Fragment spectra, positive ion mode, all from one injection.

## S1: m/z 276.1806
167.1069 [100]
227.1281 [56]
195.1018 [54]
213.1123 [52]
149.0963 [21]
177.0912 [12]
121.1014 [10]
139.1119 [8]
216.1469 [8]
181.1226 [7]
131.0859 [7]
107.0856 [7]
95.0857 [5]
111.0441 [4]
Ion C13H26NO5+, likely [M+NH4]+ of C13H22O5; structure open. RT 489 s.
Peak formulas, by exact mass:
m/z 95.0857 C7H11+
m/z 107.0856 C8H11+
m/z 111.0441 C6H7O2+
m/z 121.1014 C9H13+
m/z 131.0859 C10H11+
m/z 139.1119 C9H15O+
m/z 149.0963 C10H13O+
m/z 167.1069 C10H15O2+
m/z 177.0912 C11H13O2+
m/z 181.1226 C11H17O2+
m/z 195.1018 C11H15O3+
m/z 213.1123 C11H17O4+
m/z 227.1281 C12H19O4+
Chance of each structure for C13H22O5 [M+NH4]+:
0.43 dimethyl 4-oxoundecanedioate, COC(=O)CCCCCCC(=O)CCC(=O)OC
0.09 dimethyl 6-oxoundecanedioate, COC(=O)CCCCC(=O)CCCCC(=O)OC
0.06 dimethyl 5-oxoundecanedioate, COC(=O)CCCCCC(=O)CCCC(=O)OC
0.06 dimethyl 2-(4-oxobutyl)heptanedioate, COC(=O)CCCCC(CCCC=O)C(=O)OC
0.36 not listed

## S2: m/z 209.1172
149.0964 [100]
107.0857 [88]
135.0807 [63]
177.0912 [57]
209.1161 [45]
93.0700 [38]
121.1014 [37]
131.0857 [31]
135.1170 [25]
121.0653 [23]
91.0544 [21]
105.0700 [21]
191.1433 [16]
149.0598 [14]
The ion is C12H17O3+. RT 489 s.
Peak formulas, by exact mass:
m/z 91.0544 C7H7+
m/z 93.0700 C7H9+
m/z 105.0700 C8H9+
m/z 107.0857 C8H11+
m/z 121.0653 C8H9O+
m/z 121.1014 C9H13+
m/z 131.0857 C10H11+
m/z 135.0807 C9H11O+
m/z 135.1170 C10H15+
m/z 149.0598 C9H9O2+
m/z 149.0964 C10H13O+
m/z 177.0912 C11H13O2+
m/z 209.1161 C12H17O3+ (precursor)

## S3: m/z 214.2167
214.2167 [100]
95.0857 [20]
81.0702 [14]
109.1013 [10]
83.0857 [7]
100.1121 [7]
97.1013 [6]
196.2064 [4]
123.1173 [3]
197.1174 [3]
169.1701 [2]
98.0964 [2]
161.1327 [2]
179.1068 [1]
The ion is C13H28NO+. RT 493 s.
Peak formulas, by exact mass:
m/z 81.0702 C6H9+
m/z 83.0857 C6H11+
m/z 95.0857 C7H11+
m/z 97.1013 C7H13+
m/z 98.0964 C6H12N+
m/z 100.1121 C6H14N+
m/z 109.1013 C8H13+
m/z 196.2064 C13H26N+
m/z 214.2167 C13H28NO+ (precursor)

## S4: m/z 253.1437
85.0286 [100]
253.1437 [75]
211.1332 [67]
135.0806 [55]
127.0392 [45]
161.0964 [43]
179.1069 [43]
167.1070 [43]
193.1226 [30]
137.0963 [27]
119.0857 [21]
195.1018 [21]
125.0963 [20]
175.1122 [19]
Ion C14H21O4+; neutral C14H20O4, RDBE 5; structure open. RT 494 s.
Peak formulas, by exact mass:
m/z 85.0286 C4H5O2+
m/z 119.0857 C9H11+
m/z 125.0963 C8H13O+
m/z 127.0392 C6H7O3+
m/z 135.0806 C9H11O+
m/z 137.0963 C9H13O+
m/z 161.0964 C11H13O+
m/z 167.1070 C10H15O2+
m/z 175.1122 C12H15O+
m/z 179.1069 C11H15O2+
m/z 193.1226 C12H17O2+
m/z 195.1018 C11H15O3+
m/z 211.1332 C12H19O3+
m/z 253.1437 C14H21O4+ (precursor)

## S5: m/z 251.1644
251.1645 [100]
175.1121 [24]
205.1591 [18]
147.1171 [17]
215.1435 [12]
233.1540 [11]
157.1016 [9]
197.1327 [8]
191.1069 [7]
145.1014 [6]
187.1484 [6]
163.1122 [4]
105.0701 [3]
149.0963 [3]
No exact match. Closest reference: parthenolide, C=C1C(=O)OC2C1CCC(C)=CCCC1(C)OC21 ([M+H]+ 249.1485), shifted by +2.0157 (+H2). Formula C15H22O3, [M+H]+. Reads as two more hydrogens (a reduced form). The formula is firmer than the structure. RT 494 s.
Peak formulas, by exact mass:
m/z 105.0701 C8H9+
m/z 145.1014 C11H13+
m/z 147.1171 C11H15+
m/z 149.0963 C10H13O+
m/z 157.1016 C12H13+
m/z 163.1122 C11H15O+
m/z 175.1121 C12H15O+
m/z 187.1484 C14H19+
m/z 191.1069 C12H15O2+
m/z 197.1327 C15H17+
m/z 205.1591 C14H21O+
m/z 215.1435 C15H19O+
m/z 233.1540 C15H21O2+
m/z 251.1645 C15H23O3+ (precursor)

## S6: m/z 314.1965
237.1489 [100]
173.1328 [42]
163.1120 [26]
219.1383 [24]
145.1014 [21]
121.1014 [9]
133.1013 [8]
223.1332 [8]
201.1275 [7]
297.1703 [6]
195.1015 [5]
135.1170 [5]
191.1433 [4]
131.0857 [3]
The ion is C16H28NO5+. RT 495 s.
Peak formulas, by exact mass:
m/z 121.1014 C9H13+
m/z 133.1013 C10H13+
m/z 135.1170 C10H15+
m/z 145.1014 C11H13+
m/z 163.1120 C11H15O+
m/z 173.1328 C13H17+
m/z 191.1433 C13H19O+
m/z 195.1015 C11H15O3+
m/z 201.1275 C14H17O+
m/z 219.1383 C14H19O2+
m/z 223.1332 C13H19O3+
m/z 237.1489 C14H21O3+
m/z 297.1703 C16H25O5+

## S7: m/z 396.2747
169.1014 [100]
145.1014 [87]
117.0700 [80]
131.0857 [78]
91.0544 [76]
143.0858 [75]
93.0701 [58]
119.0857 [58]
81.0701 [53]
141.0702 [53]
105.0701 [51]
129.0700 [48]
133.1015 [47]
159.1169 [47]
The ion is C22H38NO5+. RT 496 s.
Peak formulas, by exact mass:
m/z 81.0701 C6H9+
m/z 91.0544 C7H7+
m/z 93.0701 C7H9+
m/z 105.0701 C8H9+
m/z 117.0700 C9H9+
m/z 119.0857 C9H11+
m/z 129.0700 C10H9+
m/z 131.0857 C10H11+
m/z 133.1015 C10H13+
m/z 141.0702 C11H9+
m/z 143.0858 C11H11+
m/z 145.1014 C11H13+
m/z 159.1169 C12H15+
m/z 169.1014 C13H13+

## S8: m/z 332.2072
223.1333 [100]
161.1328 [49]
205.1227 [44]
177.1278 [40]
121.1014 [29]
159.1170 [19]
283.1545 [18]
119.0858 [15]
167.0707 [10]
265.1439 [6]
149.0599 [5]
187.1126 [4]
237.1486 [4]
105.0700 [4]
Ion C16H30NO6+, likely [M+NH4]+ of C16H26O6; structure open. RT 497 s.
Peak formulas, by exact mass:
m/z 105.0700 C8H9+
m/z 119.0858 C9H11+
m/z 121.1014 C9H13+
m/z 149.0599 C9H9O2+
m/z 159.1170 C12H15+
m/z 161.1328 C12H17+
m/z 167.0707 C9H11O3+
m/z 177.1278 C12H17O+
m/z 187.1126 C13H15O+
m/z 205.1227 C13H17O2+
m/z 223.1333 C13H19O3+
m/z 237.1486 C14H21O3+
m/z 265.1439 C15H21O4+
m/z 283.1545 C15H23O5+

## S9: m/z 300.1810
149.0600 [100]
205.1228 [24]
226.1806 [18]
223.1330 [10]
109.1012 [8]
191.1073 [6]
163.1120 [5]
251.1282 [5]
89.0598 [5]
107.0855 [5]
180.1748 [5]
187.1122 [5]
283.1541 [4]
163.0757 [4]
The ion is C15H26NO5+. RT 503 s.
Peak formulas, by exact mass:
m/z 89.0598 C4H9O2+
m/z 107.0855 C8H11+
m/z 109.1012 C8H13+
m/z 149.0600 C9H9O2+
m/z 163.0757 C10H11O2+
m/z 163.1120 C11H15O+
m/z 180.1748 C12H22N+
m/z 187.1122 C13H15O+
m/z 191.1073 C12H15O2+
m/z 205.1228 C13H17O2+
m/z 223.1330 C13H19O3+
m/z 226.1806 C13H24NO2+
m/z 251.1282 C14H19O4+
m/z 283.1541 C15H23O5+

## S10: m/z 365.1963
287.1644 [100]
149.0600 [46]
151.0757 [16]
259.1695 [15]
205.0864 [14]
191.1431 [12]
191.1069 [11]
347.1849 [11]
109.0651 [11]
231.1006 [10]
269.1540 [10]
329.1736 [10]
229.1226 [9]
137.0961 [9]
Ion C20H29O6+, likely [M+H]+ of C20H28O6; structure open. RT 514 s.
Peak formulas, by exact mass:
m/z 109.0651 C7H9O+
m/z 137.0961 C9H13O+
m/z 149.0600 C9H9O2+
m/z 151.0757 C9H11O2+
m/z 191.1069 C12H15O2+
m/z 191.1431 C13H19O+
m/z 205.0864 C12H13O3+
m/z 229.1226 C15H17O2+
m/z 259.1695 C17H23O2+
m/z 269.1540 C18H21O2+
m/z 287.1644 C18H23O3+
m/z 347.1849 C20H27O5+
Chance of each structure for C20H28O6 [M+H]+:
0.10 CC(=O)OC1CCC(C)(C)C2(O)C(O)C3C(=O)C4=C(CC3CC12)OCC4
0.04 COC(=O)C1(C)CCCC2(C)C1CCC1(O)OC12CCC1=CCOC1=O
0.86 not listed

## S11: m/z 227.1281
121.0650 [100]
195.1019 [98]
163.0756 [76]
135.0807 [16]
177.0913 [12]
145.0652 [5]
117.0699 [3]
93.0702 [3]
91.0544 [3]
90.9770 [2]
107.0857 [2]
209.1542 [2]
The ion is C12H19O4+. RT 515 s.
Peak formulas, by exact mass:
m/z 121.0650 C8H9O+
m/z 135.0807 C9H11O+
m/z 145.0652 C10H9O+
m/z 163.0756 C10H11O2+
m/z 177.0913 C11H13O2+
m/z 195.1019 C11H15O3+

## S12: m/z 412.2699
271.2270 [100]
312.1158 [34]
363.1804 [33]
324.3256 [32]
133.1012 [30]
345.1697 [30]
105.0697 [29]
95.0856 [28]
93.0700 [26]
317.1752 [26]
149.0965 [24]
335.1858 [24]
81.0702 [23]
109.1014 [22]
Ion C22H38NO6+, likely [M+NH4]+ of C22H34O6; structure open. RT 522 s.
Peak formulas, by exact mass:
m/z 81.0702 C6H9+
m/z 93.0700 C7H9+
m/z 95.0856 C7H11+
m/z 105.0697 C8H9+
m/z 109.1014 C8H13+
m/z 133.1012 C10H13+
m/z 149.0965 C10H13O+
m/z 271.2270 C16H31O3+
m/z 317.1752 C19H25O4+
m/z 335.1858 C19H27O5+

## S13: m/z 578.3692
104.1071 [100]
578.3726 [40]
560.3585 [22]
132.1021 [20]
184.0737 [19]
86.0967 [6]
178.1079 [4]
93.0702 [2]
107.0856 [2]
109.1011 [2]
Ion formula probably C32H52NO8+. RT 525 s.
Peak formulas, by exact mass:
m/z 86.0967 C5H12N+
m/z 104.1071 C5H14NO+
m/z 132.1021 C6H14NO2+
m/z 178.1079 C7H16NO4+
m/z 184.0737 C9H12O4+•
m/z 560.3585 C32H50NO7+
m/z 578.3726 C32H52NO8+ (precursor)

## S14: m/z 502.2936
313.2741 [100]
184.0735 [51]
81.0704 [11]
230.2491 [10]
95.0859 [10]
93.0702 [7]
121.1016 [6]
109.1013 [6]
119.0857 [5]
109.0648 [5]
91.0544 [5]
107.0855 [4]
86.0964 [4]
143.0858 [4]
[M+H]+ of LPC 17:4, C25H44NO7P (rule-based lipid annotation). RT 527 s.
Peak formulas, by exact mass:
m/z 81.0704 C6H9+
m/z 86.0964 C5H12N+
m/z 91.0544 C7H7+
m/z 93.0702 C7H9+
m/z 95.0859 C7H11+
m/z 107.0855 C8H11+
m/z 109.0648 C7H9O+
m/z 109.1013 C8H13+
m/z 119.0857 C9H11+
m/z 121.1016 C9H13+
m/z 143.0858 C11H11+
m/z 184.0735 C5H15NO4P+
m/z 230.2491 C14H32NO+
m/z 313.2741 C19H37O3+

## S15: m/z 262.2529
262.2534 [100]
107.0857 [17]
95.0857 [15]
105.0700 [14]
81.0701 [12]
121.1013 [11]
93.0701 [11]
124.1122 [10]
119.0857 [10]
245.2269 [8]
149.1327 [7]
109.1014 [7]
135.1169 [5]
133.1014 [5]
The ion is C18H32N+. RT 528 s.
Peak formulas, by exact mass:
m/z 81.0701 C6H9+
m/z 93.0701 C7H9+
m/z 95.0857 C7H11+
m/z 105.0700 C8H9+
m/z 107.0857 C8H11+
m/z 109.1014 C8H13+
m/z 119.0857 C9H11+
m/z 121.1013 C9H13+
m/z 124.1122 C8H14N+
m/z 133.1014 C10H13+
m/z 135.1169 C10H15+
m/z 149.1327 C11H17+
m/z 245.2269 C18H29+
m/z 262.2534 C18H32N+ (precursor)

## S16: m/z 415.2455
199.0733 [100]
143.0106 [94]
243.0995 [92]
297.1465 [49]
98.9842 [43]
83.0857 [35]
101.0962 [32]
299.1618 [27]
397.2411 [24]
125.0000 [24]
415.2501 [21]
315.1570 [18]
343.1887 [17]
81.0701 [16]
C18H39O8P, [M+H]+: CCCCOCCOP(=O)(OCCOCCCC)OCCOCCC(C)O or an isomer (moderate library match). RT 536 s.
Peak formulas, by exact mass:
m/z 81.0701 C6H9+
m/z 83.0857 C6H11+
m/z 98.9842 H4O4P+
m/z 101.0962 C6H13O+
m/z 125.0000 C2H6O4P+
m/z 143.0106 C2H8O5P+
m/z 199.0733 C6H16O5P+
m/z 243.0995 C8H20O6P+
m/z 297.1465 C12H26O6P+
m/z 299.1618 C12H28O6P+
m/z 315.1570 C12H28O7P+
m/z 343.1887 C14H32O7P+
m/z 415.2501 C18H40O8P+ (precursor)

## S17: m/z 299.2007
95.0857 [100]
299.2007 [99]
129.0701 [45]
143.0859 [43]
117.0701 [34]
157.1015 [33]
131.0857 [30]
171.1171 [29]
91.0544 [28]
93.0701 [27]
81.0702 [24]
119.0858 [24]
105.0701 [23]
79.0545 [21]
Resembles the [M+H-H2O]+ spectrum of FA 20:5;O (m/z 301.2162); the precursor differs by -H2. That gives C20H27O2+. Treat the relationship as a lead only. RT 540 s.
Peak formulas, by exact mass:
m/z 79.0545 C6H7+
m/z 81.0702 C6H9+
m/z 91.0544 C7H7+
m/z 93.0701 C7H9+
m/z 95.0857 C7H11+
m/z 105.0701 C8H9+
m/z 117.0701 C9H9+
m/z 119.0858 C9H11+
m/z 129.0701 C10H9+
m/z 131.0857 C10H11+
m/z 143.0859 C11H11+
m/z 157.1015 C12H13+
m/z 171.1171 C13H15+
m/z 299.2007 C20H27O2+ (precursor)

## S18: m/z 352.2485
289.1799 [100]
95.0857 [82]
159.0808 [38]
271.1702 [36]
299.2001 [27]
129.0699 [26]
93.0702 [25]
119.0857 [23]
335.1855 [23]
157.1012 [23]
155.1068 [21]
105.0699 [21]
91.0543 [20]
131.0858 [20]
Ion C20H34NO4+, likely [M+NH4]+ of C20H30O4; structure open. RT 540 s.
Peak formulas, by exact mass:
m/z 91.0543 C7H7+
m/z 93.0702 C7H9+
m/z 95.0857 C7H11+
m/z 105.0699 C8H9+
m/z 119.0857 C9H11+
m/z 129.0699 C10H9+
m/z 131.0858 C10H11+
m/z 155.1068 C9H15O2+
m/z 157.1012 C12H13+
m/z 159.0808 C11H11O+
m/z 271.1702 C18H23O2+
m/z 289.1799 C18H25O3+
m/z 299.2001 C20H27O2+

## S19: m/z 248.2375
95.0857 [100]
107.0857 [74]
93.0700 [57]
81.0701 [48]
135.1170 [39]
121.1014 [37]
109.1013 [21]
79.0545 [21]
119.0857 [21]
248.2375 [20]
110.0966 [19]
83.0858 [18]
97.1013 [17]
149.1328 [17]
The ion is C17H30N+. RT 541 s.
Peak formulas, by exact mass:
m/z 79.0545 C6H7+
m/z 81.0701 C6H9+
m/z 83.0858 C6H11+
m/z 93.0700 C7H9+
m/z 95.0857 C7H11+
m/z 97.1013 C7H13+
m/z 107.0857 C8H11+
m/z 109.1013 C8H13+
m/z 110.0966 C7H12N+
m/z 119.0857 C9H11+
m/z 121.1014 C9H13+
m/z 135.1170 C10H15+
m/z 149.1328 C11H17+
m/z 248.2375 C17H30N+ (precursor)

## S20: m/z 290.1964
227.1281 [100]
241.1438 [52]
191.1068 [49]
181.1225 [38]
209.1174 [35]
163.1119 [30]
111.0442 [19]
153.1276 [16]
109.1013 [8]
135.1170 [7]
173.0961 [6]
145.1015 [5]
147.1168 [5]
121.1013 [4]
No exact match. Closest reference: 4-Oxododecanedioic acid, O=C(O)CCCCCCCC(=O)CCC(=O)O ([M+NH4]+ 262.1649), shifted by +28.0313 (+C2H4). Likely C14H24O5, observed as [M+NH4]+. The scaffold is a hypothesis. RT 543 s.
Peak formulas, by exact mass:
m/z 109.1013 C8H13+
m/z 111.0442 C6H7O2+
m/z 121.1013 C9H13+
m/z 135.1170 C10H15+
m/z 145.1015 C11H13+
m/z 147.1168 C11H15+
m/z 153.1276 C10H17O+
m/z 163.1119 C11H15O+
m/z 173.0961 C12H13O+
m/z 181.1225 C11H17O2+
m/z 191.1068 C12H15O2+
m/z 209.1174 C12H17O3+
m/z 227.1281 C12H19O4+

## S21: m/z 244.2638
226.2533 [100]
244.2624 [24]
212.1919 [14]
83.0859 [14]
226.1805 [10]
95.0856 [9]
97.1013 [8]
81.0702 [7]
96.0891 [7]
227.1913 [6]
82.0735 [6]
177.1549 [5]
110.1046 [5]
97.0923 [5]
Ion C15H34NO+, likely [M+H]+ of C15H33NO; structure open. RT 551 s.
Peak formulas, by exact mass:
m/z 81.0702 C6H9+
m/z 83.0859 C6H11+
m/z 95.0856 C7H11+
m/z 97.1013 C7H13+
m/z 226.2533 C15H32N+
m/z 244.2624 C15H34NO+ (precursor)

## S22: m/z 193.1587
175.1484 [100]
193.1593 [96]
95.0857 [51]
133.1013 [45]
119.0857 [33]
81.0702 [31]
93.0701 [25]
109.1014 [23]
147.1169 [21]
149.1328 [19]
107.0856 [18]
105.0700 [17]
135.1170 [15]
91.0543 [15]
The ion is C13H21O+. May be an in-source fragment. RT 553 s.
Peak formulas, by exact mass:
m/z 81.0702 C6H9+
m/z 91.0543 C7H7+
m/z 93.0701 C7H9+
m/z 95.0857 C7H11+
m/z 105.0700 C8H9+
m/z 107.0856 C8H11+
m/z 109.1014 C8H13+
m/z 119.0857 C9H11+
m/z 133.1013 C10H13+
m/z 135.1170 C10H15+
m/z 147.1169 C11H15+
m/z 149.1328 C11H17+
m/z 175.1484 C13H19+
m/z 193.1593 C13H21O+ (precursor)

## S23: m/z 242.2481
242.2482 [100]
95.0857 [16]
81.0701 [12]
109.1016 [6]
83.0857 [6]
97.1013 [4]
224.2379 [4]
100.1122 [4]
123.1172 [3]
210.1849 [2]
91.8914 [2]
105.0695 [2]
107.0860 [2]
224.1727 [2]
Ion C15H32NO+, likely [M+H]+ of C15H31NO; structure open. RT 561 s.
Peak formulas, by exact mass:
m/z 81.0701 C6H9+
m/z 83.0857 C6H11+
m/z 95.0857 C7H11+
m/z 97.1013 C7H13+
m/z 100.1122 C6H14N+
m/z 107.0860 C8H11+
m/z 109.1016 C8H13+
m/z 123.1172 C9H15+
m/z 224.2379 C15H30N+
m/z 242.2482 C15H32NO+ (precursor)
Chance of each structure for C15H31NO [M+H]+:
0.31 2-aminopentadec-4-en-1-ol, CCCCCCCCCCC=CCC(N)CO
0.20 15-aminopentadecan-2-one, CC(=O)CCCCCCCCCCCCCN
0.49 not listed

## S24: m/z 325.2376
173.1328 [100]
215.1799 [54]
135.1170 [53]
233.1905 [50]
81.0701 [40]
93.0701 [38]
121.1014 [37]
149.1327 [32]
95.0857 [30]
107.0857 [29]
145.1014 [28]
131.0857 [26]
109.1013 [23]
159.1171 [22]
The ion is C19H33O4+. RT 563 s.
Peak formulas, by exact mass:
m/z 81.0701 C6H9+
m/z 93.0701 C7H9+
m/z 95.0857 C7H11+
m/z 107.0857 C8H11+
m/z 109.1013 C8H13+
m/z 121.1014 C9H13+
m/z 131.0857 C10H11+
m/z 135.1170 C10H15+
m/z 145.1014 C11H13+
m/z 149.1327 C11H17+
m/z 159.1171 C12H15+
m/z 173.1328 C13H17+
m/z 215.1799 C16H23+
m/z 233.1905 C16H25O+

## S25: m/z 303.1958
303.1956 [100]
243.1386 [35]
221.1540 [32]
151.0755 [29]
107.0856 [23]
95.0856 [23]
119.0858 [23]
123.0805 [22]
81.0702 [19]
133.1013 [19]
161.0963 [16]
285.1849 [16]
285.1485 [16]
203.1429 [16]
The ion is C19H27O3+. RT 569 s.
Peak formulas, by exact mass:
m/z 81.0702 C6H9+
m/z 95.0856 C7H11+
m/z 107.0856 C8H11+
m/z 119.0858 C9H11+
m/z 123.0805 C8H11O+
m/z 133.1013 C10H13+
m/z 151.0755 C9H11O2+
m/z 161.0963 C11H13O+
m/z 203.1429 C14H19O+
m/z 221.1540 C14H21O2+
m/z 243.1386 C16H19O2+
m/z 285.1849 C19H25O2+
m/z 303.1956 C19H27O3+ (precursor)

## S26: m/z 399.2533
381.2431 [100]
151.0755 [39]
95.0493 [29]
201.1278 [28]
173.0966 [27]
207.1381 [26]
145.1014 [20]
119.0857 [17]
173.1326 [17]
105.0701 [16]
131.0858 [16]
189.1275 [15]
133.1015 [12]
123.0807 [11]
The ion is C25H35O4+. RT 573 s.
Peak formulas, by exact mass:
m/z 95.0493 C6H7O+
m/z 105.0701 C8H9+
m/z 119.0857 C9H11+
m/z 123.0807 C8H11O+
m/z 131.0858 C10H11+
m/z 133.1015 C10H13+
m/z 145.1014 C11H13+
m/z 151.0755 C9H11O2+
m/z 173.0966 C12H13O+
m/z 173.1326 C13H17+
m/z 189.1275 C13H17O+
m/z 201.1278 C14H17O+
m/z 207.1381 C13H19O2+
m/z 381.2431 C25H33O3+

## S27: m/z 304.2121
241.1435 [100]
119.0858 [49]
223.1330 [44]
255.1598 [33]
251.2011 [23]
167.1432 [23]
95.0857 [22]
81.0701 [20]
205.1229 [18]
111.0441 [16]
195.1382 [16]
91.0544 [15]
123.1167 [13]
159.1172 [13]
Ion C15H30NO5+, likely [M+NH4]+ of C15H26O5; structure open. RT 578 s.
Peak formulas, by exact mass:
m/z 81.0701 C6H9+
m/z 91.0544 C7H7+
m/z 95.0857 C7H11+
m/z 111.0441 C6H7O2+
m/z 119.0858 C9H11+
m/z 123.1167 C9H15+
m/z 159.1172 C12H15+
m/z 167.1432 C11H19O+
m/z 195.1382 C12H19O2+
m/z 205.1229 C13H17O2+
m/z 223.1330 C13H19O3+
m/z 241.1435 C13H21O4+
m/z 255.1598 C14H23O4+

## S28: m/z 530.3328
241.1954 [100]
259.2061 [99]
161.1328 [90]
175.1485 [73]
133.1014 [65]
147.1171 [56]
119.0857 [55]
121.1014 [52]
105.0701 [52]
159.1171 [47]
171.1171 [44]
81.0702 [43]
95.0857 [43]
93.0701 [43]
Ion C27H48NO9+, likely [M+NH4]+ of C27H44O9; structure open. RT 579 s.
Peak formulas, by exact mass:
m/z 81.0702 C6H9+
m/z 93.0701 C7H9+
m/z 95.0857 C7H11+
m/z 105.0701 C8H9+
m/z 119.0857 C9H11+
m/z 121.1014 C9H13+
m/z 133.1014 C10H13+
m/z 147.1171 C11H15+
m/z 159.1171 C12H15+
m/z 161.1328 C12H17+
m/z 171.1171 C13H15+
m/z 175.1485 C13H19+
m/z 241.1954 C18H25+
m/z 259.2061 C18H27O+

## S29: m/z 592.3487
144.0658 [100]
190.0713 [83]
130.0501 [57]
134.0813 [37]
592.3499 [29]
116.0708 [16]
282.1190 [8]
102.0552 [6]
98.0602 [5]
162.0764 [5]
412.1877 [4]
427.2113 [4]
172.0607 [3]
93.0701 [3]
Precursor ion composition C32H50NO9+; no structure assigned. RT 584 s.
Peak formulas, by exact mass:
m/z 98.0602 C5H8NO+
m/z 102.0552 C4H8NO2+
m/z 116.0708 C5H10NO2+
m/z 130.0501 C5H8NO3+
m/z 134.0813 C5H12NO3+
m/z 144.0658 C6H10NO3+
m/z 162.0764 C6H12NO4+
m/z 190.0713 C7H12NO5+
m/z 282.1190 C10H20NO8+
m/z 592.3499 C32H50NO9+ (precursor)

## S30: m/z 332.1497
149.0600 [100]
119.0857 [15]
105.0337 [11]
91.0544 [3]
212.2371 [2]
Best structure, with high confidence: Diethylene glycol dibenzoate, O=C(OCCOCCOC(=O)c1ccccc1)c1ccccc1 (C18H18O5, [M+NH4]+). Class: Benzene and substituted derivatives. RT 592 s.
Peak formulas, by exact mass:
m/z 105.0337 C7H5O+ benzoyl
m/z 119.0857 C9H11+
m/z 149.0600 C9H9O2+ (piece *CCOC(=O)c1ccccc1)
Chance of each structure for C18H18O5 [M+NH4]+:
0.93 Diethylene glycol dibenzoate, O=C(OCCOCCOC(=O)c1ccccc1)c1ccccc1
0.07 not listed

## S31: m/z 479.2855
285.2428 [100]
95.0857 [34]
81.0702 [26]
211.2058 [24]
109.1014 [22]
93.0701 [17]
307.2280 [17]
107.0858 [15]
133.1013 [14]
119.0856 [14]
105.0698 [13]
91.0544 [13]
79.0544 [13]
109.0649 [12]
Ion C23H43O10+, likely [M+H]+ of C23H42O10; structure open. RT 594 s.
Peak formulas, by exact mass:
m/z 79.0544 C6H7+
m/z 81.0702 C6H9+
m/z 91.0544 C7H7+
m/z 93.0701 C7H9+
m/z 95.0857 C7H11+
m/z 105.0698 C8H9+
m/z 107.0858 C8H11+
m/z 109.0649 C7H9O+
m/z 109.1014 C8H13+
m/z 119.0856 C9H11+
m/z 133.1013 C10H13+
m/z 211.2058 C14H27O+
m/z 285.2428 C17H33O3+

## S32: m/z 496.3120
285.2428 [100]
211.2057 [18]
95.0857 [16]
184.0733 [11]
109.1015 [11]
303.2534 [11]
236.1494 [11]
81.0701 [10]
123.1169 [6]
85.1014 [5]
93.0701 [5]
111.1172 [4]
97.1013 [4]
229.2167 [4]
Ion C23H46NO10+, likely [M+NH4]+ of C23H42O10; structure open. RT 594 s.
Peak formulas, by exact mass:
m/z 81.0701 C6H9+
m/z 85.1014 C6H13+
m/z 93.0701 C7H9+
m/z 95.0857 C7H11+
m/z 97.1013 C7H13+
m/z 109.1015 C8H13+
m/z 111.1172 C8H15+
m/z 123.1169 C9H15+
m/z 184.0733 C9H12O4+•
m/z 211.2057 C14H27O+
m/z 229.2167 C14H29O2+
m/z 236.1494 C10H22NO5+
m/z 285.2428 C17H33O3+
m/z 303.2534 C17H35O4+

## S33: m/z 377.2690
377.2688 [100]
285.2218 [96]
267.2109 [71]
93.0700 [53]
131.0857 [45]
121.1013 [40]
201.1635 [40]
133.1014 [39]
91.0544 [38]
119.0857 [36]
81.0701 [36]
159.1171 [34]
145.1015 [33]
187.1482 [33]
The ion is C23H37O4+. RT 597 s.
Peak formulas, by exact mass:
m/z 81.0701 C6H9+
m/z 91.0544 C7H7+
m/z 93.0700 C7H9+
m/z 119.0857 C9H11+
m/z 121.1013 C9H13+
m/z 131.0857 C10H11+
m/z 133.1014 C10H13+
m/z 145.1015 C11H13+
m/z 159.1171 C12H15+
m/z 187.1482 C14H19+
m/z 201.1635 C15H21+
m/z 267.2109 C20H27+
m/z 285.2218 C20H29O+
m/z 377.2688 C23H37O4+ (precursor)

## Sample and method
Source given for the study: Ocean Environmental Samples
Instrument: Q Exactive
Study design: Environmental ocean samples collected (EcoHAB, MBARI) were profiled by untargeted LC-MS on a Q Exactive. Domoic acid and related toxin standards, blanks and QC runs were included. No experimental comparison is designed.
Sample: method: Q Exactive
Project: 220420 EcoHABMBARI0421 EnvMetabOrbi
Tags: Ocean
Repository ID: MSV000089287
